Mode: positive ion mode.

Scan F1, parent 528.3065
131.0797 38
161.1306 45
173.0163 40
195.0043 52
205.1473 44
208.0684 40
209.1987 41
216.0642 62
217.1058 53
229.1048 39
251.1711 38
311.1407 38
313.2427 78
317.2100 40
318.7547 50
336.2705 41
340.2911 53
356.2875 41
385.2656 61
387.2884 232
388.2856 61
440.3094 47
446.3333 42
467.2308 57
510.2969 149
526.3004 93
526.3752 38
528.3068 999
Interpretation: Fragment formulas: 510.2969 C27H45NO6P+, 387.2884 C25H39O3+, 216.0642 C12H10NO3+, 161.1306 C12H17+. [M+H]+ of LPE 22:5, C27H46NO7P (rule-based lipid annotation). RT 7.7 min.

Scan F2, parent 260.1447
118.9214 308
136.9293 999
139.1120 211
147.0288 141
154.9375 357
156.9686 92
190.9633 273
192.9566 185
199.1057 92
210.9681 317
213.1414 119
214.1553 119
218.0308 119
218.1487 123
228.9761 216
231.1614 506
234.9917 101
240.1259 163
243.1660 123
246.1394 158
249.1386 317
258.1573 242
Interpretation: Not annotated. RT 7.7 min.

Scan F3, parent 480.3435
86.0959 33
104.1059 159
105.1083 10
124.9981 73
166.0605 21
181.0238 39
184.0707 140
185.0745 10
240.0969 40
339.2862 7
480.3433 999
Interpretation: Ion C24H51NO6P+, likely [M+H]+ of C24H50NO6P; structure open. Confidence 0.99. RT 7.8 min.

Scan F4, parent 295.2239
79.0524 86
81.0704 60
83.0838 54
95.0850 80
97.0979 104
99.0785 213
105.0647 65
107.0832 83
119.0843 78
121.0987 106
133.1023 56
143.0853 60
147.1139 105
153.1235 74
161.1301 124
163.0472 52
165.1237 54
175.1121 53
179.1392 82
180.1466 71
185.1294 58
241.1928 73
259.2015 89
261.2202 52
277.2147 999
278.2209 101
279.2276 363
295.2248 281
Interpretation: Ion C18H31O3+, likely [M+H]+ of C18H30O3; structure open. Confidence 0.72. RT 7.9 min.

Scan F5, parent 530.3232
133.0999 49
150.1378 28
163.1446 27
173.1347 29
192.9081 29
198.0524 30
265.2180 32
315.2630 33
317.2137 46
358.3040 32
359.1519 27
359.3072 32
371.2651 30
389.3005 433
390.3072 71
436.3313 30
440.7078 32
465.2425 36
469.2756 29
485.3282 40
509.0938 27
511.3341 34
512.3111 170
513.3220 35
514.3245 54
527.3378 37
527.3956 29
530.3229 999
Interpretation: LPE 22:4, C27H48NO7P, [M+H]+; lysophosphatidylethanolamine by its class-specific fragments. RT 7.9 min.

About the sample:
Sample origin: Mus musculus
Mass spectrometer: maXis
Study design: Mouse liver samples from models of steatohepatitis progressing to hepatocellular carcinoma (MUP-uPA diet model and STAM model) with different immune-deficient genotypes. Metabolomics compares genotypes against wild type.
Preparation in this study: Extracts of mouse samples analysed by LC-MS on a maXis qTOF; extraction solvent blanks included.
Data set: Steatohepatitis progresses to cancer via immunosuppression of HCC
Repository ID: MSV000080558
